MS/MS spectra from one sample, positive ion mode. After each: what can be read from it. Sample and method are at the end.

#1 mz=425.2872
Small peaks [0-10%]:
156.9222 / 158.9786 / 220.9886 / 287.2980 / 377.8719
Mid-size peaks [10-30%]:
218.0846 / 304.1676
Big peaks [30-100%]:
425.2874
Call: No annotation. Retention time: 24.8 min.

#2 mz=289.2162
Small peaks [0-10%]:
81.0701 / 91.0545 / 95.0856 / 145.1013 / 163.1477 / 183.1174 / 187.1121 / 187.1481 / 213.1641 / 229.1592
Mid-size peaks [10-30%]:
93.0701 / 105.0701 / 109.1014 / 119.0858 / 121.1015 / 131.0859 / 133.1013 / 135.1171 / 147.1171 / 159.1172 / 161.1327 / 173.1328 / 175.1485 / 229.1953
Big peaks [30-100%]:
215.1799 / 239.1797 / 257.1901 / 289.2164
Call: The ion is C19H29O2+. Retention time: 24.8 min.
Annotated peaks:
  289.2164 C19H29O2+ precursor
  257.1901 C18H25O+ (loss of CH4O)
  239.1797 C18H23+ (loss of CH6O2)
  229.1953 C17H25+ (loss of C2H4O2)
  229.1592 C16H21O+ (loss of C3H8O)
  215.1799 C16H23+ (loss of C3H6O2)
  213.1641 C16H21+ (loss of C3H8O2)
  187.1481 C14H19+ (loss of C5H10O2)
  187.1121 C13H15O+ (loss of C6H14O)
  175.1485 C13H19+ (loss of C6H10O2)
  173.1328 C13H17+ (loss of C6H12O2)
  163.1477 C12H19+ (loss of C7H10O2)
  161.1327 C12H17+ (loss of C7H12O2)
  159.1172 C12H15+ (loss of C7H14O2)
  147.1171 C11H15+ (loss of C8H14O2)
  145.1013 C11H13+ (loss of C8H16O2)
  135.1171 C10H15+ (loss of C9H14O2)
  133.1013 C10H13+ (loss of C9H16O2)
  131.0859 C10H11+ (loss of C9H18O2)
  121.1015 C9H13+ (loss of C10H16O2)
  119.0858 C9H11+ (loss of C10H18O2)
  109.1014 C8H13+ (loss of C11H16O2)
  105.0701 C8H9+ (loss of C11H20O2)
  95.0856 C7H11+ (loss of C12H18O2)
  93.0701 C7H9+ (loss of C12H20O2)
  91.0545 C7H7+ (loss of C12H22O2)
  81.0701 C6H9+

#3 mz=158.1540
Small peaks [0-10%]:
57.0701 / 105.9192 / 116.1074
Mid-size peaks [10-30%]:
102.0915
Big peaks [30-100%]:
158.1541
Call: Ion C9H20NO+, likely [M+H]+ of C9H19NO; structure open. Retention time: 25.1 min.
Candidates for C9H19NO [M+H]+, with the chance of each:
  N,N-dibutylformamide, CCCCN(C=O)CCCC, p=0.28
  N-butyl-N-(2-methylpropyl)formamide, CCCCN(C=O)CC(C)C, p=0.03
  not listed, p=0.69
Annotated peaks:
  158.1541 C9H20NO+ precursor
  116.1074 C6H14NO+ (loss of C3H6)
  102.0915 C5H12NO+ (loss of C4H8)
  57.0701 C4H9+ (loss of C5H11NO)

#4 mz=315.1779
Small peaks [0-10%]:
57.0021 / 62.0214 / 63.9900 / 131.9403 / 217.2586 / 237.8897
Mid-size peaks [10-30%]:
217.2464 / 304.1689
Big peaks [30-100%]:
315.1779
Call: Unassigned. Retention time: 24.4 min.

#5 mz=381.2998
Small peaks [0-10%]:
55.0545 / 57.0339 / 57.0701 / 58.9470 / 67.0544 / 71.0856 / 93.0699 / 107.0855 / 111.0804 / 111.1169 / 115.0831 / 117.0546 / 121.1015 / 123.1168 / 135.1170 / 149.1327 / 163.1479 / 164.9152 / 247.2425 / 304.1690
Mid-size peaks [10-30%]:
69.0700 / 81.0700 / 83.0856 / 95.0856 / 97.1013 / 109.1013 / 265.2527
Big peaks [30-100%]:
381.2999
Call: The ion is C23H41O4+. Likely class: Glycerolipids. Retention time: 24.4 min.
Annotated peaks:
  381.2999 C23H41O4+ precursor
  265.2527 C18H33O+ (loss of C5H8O3)
  247.2425 C18H31+ (loss of C5H10O4)
  163.1479 C12H19+
  149.1327 C11H17+
  135.1170 C10H15+
  123.1168 C9H15+
  121.1015 C9H13+
  117.0546 C5H9O3+
  111.1169 C8H15+
  111.0804 C7H11O+
  109.1013 C8H13+
  107.0855 C8H11+
  97.1013 C7H13+
  95.0856 C7H11+
  93.0699 C7H9+
  83.0856 C6H11+
  81.0700 C6H9+
  71.0856 C5H11+
  69.0700 C5H9+
  67.0544 C5H7+
  57.0701 C4H9+
  57.0339 C3H5O+
  55.0545 C4H7+

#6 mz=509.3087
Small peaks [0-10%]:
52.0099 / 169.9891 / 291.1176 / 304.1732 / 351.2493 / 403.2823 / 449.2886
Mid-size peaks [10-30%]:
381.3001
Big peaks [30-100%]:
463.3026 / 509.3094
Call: Ion C26H46NaO8+, likely [M+Na]+ of C26H46O8; structure open. Retention time: 25.6 min.
Annotated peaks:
  509.3094 C26H46NaO8+ precursor
  463.3026 C25H44NaO6+ (loss of CH2O2)
  449.2886 C24H42NaO6+ (loss of C2H4O2)
  403.2823 C23H40NaO4+ (loss of C3H6O4)
  381.3001 C23H41O4+ (loss of C3H5NaO4)

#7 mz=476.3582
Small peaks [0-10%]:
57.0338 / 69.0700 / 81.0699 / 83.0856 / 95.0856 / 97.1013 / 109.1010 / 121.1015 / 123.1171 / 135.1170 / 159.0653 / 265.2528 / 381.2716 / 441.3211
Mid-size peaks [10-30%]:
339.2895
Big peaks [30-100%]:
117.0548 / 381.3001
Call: Ion C25H50NO7+, likely [M+NH4]+ of C25H46O7; structure open. Retention time: 25.0 min.
Candidates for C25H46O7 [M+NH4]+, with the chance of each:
  CCCCCCCCCCCCCCCC(CC(=O)OC(CO)COC(C)=O)OC(C)=O, p=0.09
  not listed, p=0.91
Annotated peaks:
  381.3001 C23H41O4+ (loss of C2H9NO3)
  339.2895 C21H39O3+ (loss of C4H11NO4)
  265.2528 C18H33O+
  159.0653 C7H11O4+
  117.0548 C5H9O3+

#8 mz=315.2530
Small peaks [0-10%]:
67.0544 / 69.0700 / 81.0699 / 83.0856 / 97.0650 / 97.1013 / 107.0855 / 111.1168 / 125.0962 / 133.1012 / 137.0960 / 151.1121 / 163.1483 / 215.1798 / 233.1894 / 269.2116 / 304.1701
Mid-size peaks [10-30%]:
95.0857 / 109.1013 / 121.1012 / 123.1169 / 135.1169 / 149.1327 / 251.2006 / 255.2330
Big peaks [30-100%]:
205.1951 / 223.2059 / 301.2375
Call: Ion C18H35O4+, likely [M+H]+ of C18H34O4; structure open. Retention time: 25.0 min.
Annotated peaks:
  301.2375 C17H33O4+ (loss of CH2)
  269.2116 C16H29O3+ (loss of C2H6O)
  251.2006 C16H27O2+ (loss of C2H8O2)
  233.1894 C16H25O+ (loss of C2H10O3)
  223.2059 C15H27O+ (loss of C3H8O3)
  215.1798 C16H23+ (loss of C2H12O4)
  205.1951 C15H25+ (loss of C3H10O4)
  163.1483 C12H19+ (loss of C6H16O4)
  151.1121 C10H15O+ (loss of C8H20O3)
  149.1327 C11H17+ (loss of C7H18O4)
  137.0960 C9H13O+ (loss of C9H22O3)
  135.1169 C10H15+ (loss of C8H20O4)
  133.1012 C10H13+ (loss of C8H22O4)
  125.0962 C8H13O+ (loss of C10H22O3)
  123.1169 C9H15+ (loss of C9H20O4)
  121.1012 C9H13+ (loss of C9H22O4)
  111.1168 C8H15+
  109.1013 C8H13+
  107.0855 C8H11+
  97.1013 C7H13+
  97.0650 C6H9O+
  95.0857 C7H11+
  83.0856 C6H11+
  81.0699 C6H9+
  69.0700 C5H9+
  67.0544 C5H7+

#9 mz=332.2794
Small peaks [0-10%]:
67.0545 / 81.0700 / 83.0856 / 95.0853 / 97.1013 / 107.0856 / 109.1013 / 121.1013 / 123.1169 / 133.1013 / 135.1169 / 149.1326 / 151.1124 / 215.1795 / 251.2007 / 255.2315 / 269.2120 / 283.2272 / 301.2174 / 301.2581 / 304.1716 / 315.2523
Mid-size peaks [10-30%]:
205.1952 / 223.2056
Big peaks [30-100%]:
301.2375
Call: The ion is C18H38NO4+. Likely class: Fatty Acyls. Retention time: 25.0 min.
Annotated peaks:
  301.2375 C17H33O4+ (loss of CH5N)
  255.2315 C16H31O2+ (loss of C2H7NO2)
  251.2007 C16H27O2+ (loss of C2H11NO2)
  223.2056 C15H27O+ (loss of C3H11NO3)
  205.1952 C15H25+ (loss of C3H13NO4)
  149.1326 C11H17+ (loss of C7H21NO4)
  135.1169 C10H15+ (loss of C8H23NO4)
  123.1169 C9H15+
  121.1013 C9H13+
  109.1013 C8H13+
  95.0853 C7H11+
  81.0700 C6H9+

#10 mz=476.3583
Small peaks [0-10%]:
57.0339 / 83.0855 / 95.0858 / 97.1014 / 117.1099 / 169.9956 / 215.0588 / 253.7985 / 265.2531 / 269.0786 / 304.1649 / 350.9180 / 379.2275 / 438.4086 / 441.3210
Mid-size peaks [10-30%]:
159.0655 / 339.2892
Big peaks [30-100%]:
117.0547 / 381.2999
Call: Ion C25H50NO7+, likely [M+NH4]+ of C25H46O7; structure open. Retention time: 25.4 min.
Candidates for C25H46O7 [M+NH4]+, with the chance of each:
  CCCCCCCCCCCCCCCC(CC(=O)OC(CO)COC(C)=O)OC(C)=O, p=0.09
  not listed, p=0.91
Annotated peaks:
  441.3210 C25H45O6+ (loss of H2O + NH3)
  381.2999 C23H41O4+ (loss of C2H9NO3)
  339.2892 C21H39O3+ (loss of C4H11NO4)
  265.2531 C18H33O+
  159.0655 C7H11O4+
  117.0547 C5H9O3+
  97.1014 C7H13+
  95.0858 C7H11+

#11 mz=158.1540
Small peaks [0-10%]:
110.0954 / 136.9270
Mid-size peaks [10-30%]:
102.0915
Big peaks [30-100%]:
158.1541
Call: Ion C9H20NO+, likely [M+H]+ of C9H19NO; structure open. Retention time: 25.6 min.
Annotated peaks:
  158.1541 C9H20NO+ precursor
  102.0915 C5H12NO+ (loss of C4H8)

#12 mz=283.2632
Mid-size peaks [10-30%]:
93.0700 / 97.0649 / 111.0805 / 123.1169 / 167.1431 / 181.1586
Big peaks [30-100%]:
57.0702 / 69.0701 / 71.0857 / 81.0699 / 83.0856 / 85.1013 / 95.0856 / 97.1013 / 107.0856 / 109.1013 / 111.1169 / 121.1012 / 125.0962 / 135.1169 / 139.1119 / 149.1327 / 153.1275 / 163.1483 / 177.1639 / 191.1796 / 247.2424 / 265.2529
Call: The ion is C18H35O2+. Retention time: 24.5 min.
Annotated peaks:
  265.2529 C18H33O+ (loss of H2O)
  247.2424 C18H31+ (loss of 2 H2O)
  181.1586 C12H21O+ (loss of C6H14O)
  167.1431 C11H19O+ (loss of C7H16O)
  153.1275 C10H17O+ (loss of C8H18O)
  149.1327 C11H17+ (loss of C7H18O2)
  139.1119 C9H15O+ (loss of C9H20O)
  135.1169 C10H15+ (loss of C8H20O2)
  125.0962 C8H13O+ (loss of C10H22O)
  123.1169 C9H15+ (loss of C9H20O2)
  121.1012 C9H13+ (loss of C9H22O2)
  111.1169 C8H15+ (loss of C10H20O2)
  111.0805 C7H11O+ (loss of C11H24O)
  109.1013 C8H13+ (loss of C10H22O2)
  107.0856 C8H11+ (loss of C10H24O2)
  97.1013 C7H13+ (loss of C11H22O2)
  97.0649 C6H9O+ (loss of C12H26O)
  95.0856 C7H11+ (loss of C11H24O2)
  93.0700 C7H9+ (loss of C11H26O2)
  85.1013 C6H13+ (loss of C12H22O2)
  83.0856 C6H11+
  81.0699 C6H9+
  71.0857 C5H11+
  69.0701 C5H9+
  57.0702 C4H9+

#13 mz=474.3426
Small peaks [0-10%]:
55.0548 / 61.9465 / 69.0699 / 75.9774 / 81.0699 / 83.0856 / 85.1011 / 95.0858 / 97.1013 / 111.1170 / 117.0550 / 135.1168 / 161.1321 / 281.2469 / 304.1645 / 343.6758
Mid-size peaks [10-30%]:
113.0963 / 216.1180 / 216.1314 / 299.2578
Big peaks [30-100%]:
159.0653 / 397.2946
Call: Ion C25H48NO7+, likely [M+NH4]+ of C25H44O7; structure open. Likely class: Glycerolipids. Retention time: 24.7 min.
Annotated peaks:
  397.2946 C23H41O5+ (loss of C2H7NO2)
  299.2578 C18H35O3+ (loss of C7H13NO4)
  281.2469 C18H33O2+ (loss of C7H15NO5)
  161.1321 C12H17+
  159.0653 C7H11O4+
  135.1168 C10H15+
  117.0550 C5H9O3+
  113.0963 C7H13O+
  111.1170 C8H15+
  97.1013 C7H13+
  95.0858 C7H11+
  85.1011 C6H13+
  83.0856 C6H11+
  81.0699 C6H9+
  69.0699 C5H9+

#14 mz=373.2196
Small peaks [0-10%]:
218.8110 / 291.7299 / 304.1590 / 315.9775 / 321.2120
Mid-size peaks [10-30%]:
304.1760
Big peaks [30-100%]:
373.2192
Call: Not annotated. Retention time: 25.7 min.

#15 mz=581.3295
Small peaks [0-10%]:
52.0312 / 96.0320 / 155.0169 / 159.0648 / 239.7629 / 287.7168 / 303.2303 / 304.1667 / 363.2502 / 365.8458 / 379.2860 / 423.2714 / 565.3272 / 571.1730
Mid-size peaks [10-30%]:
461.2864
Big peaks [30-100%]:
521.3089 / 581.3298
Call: Ion C29H50NaO10+, likely [M+Na]+ of C29H50O10; structure open. Retention time: 25.0 min.
Annotated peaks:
  581.3298 C29H50NaO10+ precursor
  521.3089 C27H46NaO8+ (loss of C2H4O2)
  461.2864 C25H42NaO6+ (loss of C4H8O4)
  423.2714 C22H40NaO6+ (loss of C7H10O4)
  363.2502 C20H36NaO4+
  303.2303 C18H32NaO2+
  159.0648 C7H11O4+

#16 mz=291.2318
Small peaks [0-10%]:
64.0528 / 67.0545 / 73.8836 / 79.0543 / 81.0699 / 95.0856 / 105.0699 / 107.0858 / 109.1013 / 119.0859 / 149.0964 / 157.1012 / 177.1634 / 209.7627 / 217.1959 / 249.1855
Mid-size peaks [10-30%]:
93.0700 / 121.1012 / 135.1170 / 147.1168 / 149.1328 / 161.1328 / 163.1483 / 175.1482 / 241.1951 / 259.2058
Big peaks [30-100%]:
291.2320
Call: The ion is C19H31O2+. Retention time: 25.3 min.
Annotated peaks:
  291.2320 C19H31O2+ precursor
  259.2058 C18H27O+ (loss of CH4O)
  249.1855 C16H25O2+ (loss of C3H6)
  241.1951 C18H25+ (loss of CH6O2)
  217.1959 C16H25+ (loss of C3H6O2)
  177.1634 C13H21+ (loss of C6H10O2)
  175.1482 C13H19+ (loss of C6H12O2)
  163.1483 C12H19+ (loss of C7H12O2)
  161.1328 C12H17+ (loss of C7H14O2)
  157.1012 C12H13+ (loss of C7H18O2)
  149.1328 C11H17+ (loss of C8H14O2)
  149.0964 C10H13O+ (loss of C9H18O)
  147.1168 C11H15+ (loss of C8H16O2)
  135.1170 C10H15+ (loss of C9H16O2)
  121.1012 C9H13+ (loss of C10H18O2)
  119.0859 C9H11+ (loss of C10H20O2)
  109.1013 C8H13+ (loss of C11H18O2)
  107.0858 C8H11+ (loss of C11H20O2)
  105.0699 C8H9+ (loss of C11H22O2)
  95.0856 C7H11+ (loss of C12H20O2)
  93.0700 C7H9+ (loss of C12H22O2)
  81.0699 C6H9+
  79.0543 C6H7+
  67.0545 C5H7+

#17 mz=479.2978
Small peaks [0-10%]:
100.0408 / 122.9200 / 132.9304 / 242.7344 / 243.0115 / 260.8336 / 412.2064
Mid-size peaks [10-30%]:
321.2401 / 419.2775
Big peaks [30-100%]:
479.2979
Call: Ion C25H44NaO7+, likely [M+Na]+ of C25H44O7; structure open. Retention time: 24.7 min.
Annotated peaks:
  479.2979 C25H44NaO7+ precursor
  419.2775 C23H40NaO5+ (loss of C2H4O2)
  321.2401 C18H34NaO3+ (loss of C7H10O4)

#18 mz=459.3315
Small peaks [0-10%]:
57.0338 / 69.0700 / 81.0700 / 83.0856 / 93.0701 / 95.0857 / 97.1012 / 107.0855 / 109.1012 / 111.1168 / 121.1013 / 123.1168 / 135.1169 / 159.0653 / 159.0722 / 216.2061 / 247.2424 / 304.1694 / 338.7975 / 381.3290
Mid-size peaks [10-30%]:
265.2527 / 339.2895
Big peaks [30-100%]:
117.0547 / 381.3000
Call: Ion C25H47O7+, likely [M+H]+ of C25H46O7; structure open. Retention time: 25.1 min.
Candidates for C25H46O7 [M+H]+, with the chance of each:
  CCCCCCCCCCCCCCCC(CC(=O)OC(CO)COC(C)=O)OC(C)=O, p=0.09
  not listed, p=0.91
Annotated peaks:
  381.3000 C23H41O4+ (loss of C2H6O3)
  339.2895 C21H39O3+ (loss of C4H8O4)
  265.2527 C18H33O+ (loss of C7H14O6)
  247.2424 C18H31+
  159.0653 C7H11O4+
  135.1169 C10H15+
  121.1013 C9H13+
  117.0547 C5H9O3+
  109.1012 C8H13+
  97.1012 C7H13+
  95.0857 C7H11+
  81.0700 C6H9+
  69.0700 C5H9+
  57.0338 C3H5O+

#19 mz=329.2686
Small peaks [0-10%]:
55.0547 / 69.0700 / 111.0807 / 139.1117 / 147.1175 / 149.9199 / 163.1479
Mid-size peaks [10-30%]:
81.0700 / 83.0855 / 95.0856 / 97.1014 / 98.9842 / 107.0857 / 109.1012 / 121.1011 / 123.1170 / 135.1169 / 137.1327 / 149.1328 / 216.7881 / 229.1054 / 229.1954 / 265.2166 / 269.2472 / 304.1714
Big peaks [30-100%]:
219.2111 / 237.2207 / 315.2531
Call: Ion C19H37O4+, likely [M+H]+ of C19H36O4; structure open. Retention time: 25.7 min.
Annotated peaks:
  315.2531 C18H35O4+ (loss of CH2)
  269.2472 C17H33O2+ (loss of C2H4O2)
  265.2166 C17H29O2+ (loss of C2H8O2)
  237.2207 C16H29O+ (loss of C3H8O3)
  229.1954 C17H25+ (loss of C2H12O4)
  219.2111 C16H27+ (loss of C3H10O4)
  163.1479 C12H19+ (loss of C7H18O4)
  149.1328 C11H17+ (loss of C8H20O4)
  147.1175 C11H15+ (loss of C8H22O4)
  139.1117 C9H15O+ (loss of C10H22O3)
  137.1327 C10H17+ (loss of C9H20O4)
  135.1169 C10H15+ (loss of C9H22O4)
  123.1170 C9H15+
  121.1011 C9H13+
  111.0807 C7H11O+
  109.1012 C8H13+
  107.0857 C8H11+
  97.1014 C7H13+
  95.0856 C7H11+
  83.0855 C6H11+
  81.0700 C6H9+
  69.0700 C5H9+
  55.0547 C4H7+

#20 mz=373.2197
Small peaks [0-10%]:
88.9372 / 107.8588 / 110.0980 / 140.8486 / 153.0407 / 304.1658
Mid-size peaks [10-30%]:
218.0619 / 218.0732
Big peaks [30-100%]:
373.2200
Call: Not annotated. Retention time: 24.6 min.

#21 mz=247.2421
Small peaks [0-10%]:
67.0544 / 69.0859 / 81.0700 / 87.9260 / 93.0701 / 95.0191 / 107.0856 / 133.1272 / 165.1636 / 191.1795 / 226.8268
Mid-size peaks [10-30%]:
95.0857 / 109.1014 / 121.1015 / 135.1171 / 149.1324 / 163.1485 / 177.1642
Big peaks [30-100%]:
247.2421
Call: The ion is C18H31+. Retention time: 24.6 min.
Annotated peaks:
  247.2421 C18H31+ precursor
  191.1795 C14H23+ (loss of C4H8)
  177.1642 C13H21+ (loss of C5H10)
  165.1636 C12H21+ (loss of C6H10)
  163.1485 C12H19+ (loss of C6H12)
  149.1324 C11H17+ (loss of C7H14)
  135.1171 C10H15+ (loss of C8H16)
  121.1015 C9H13+ (loss of C9H18)
  109.1014 C8H13+ (loss of C10H18)
  107.0856 C8H11+ (loss of C10H20)
  95.0857 C7H11+ (loss of C11H20)
  93.0701 C7H9+ (loss of C11H22)
  81.0700 C6H9+ (loss of C12H22)
  67.0544 C5H7+ (loss of C13H24)

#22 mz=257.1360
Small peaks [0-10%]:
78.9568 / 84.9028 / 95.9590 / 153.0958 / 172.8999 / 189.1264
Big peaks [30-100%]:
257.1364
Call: Unknown. Retention time: 24.5 min.

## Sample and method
Listed for the study as a whole: Synechococcus, environmental samples
Acquired on: Q Exactive HF
Preparation in this study: Extracts analysed by reversed-phase LC-MS/MS on a Q Exactive HF in positive mode; triplicate injections.
Method: positive mode LC-MS/MS, Q Exactive HF
Study: DOM Interlab-LCMS 2021 - Lab24
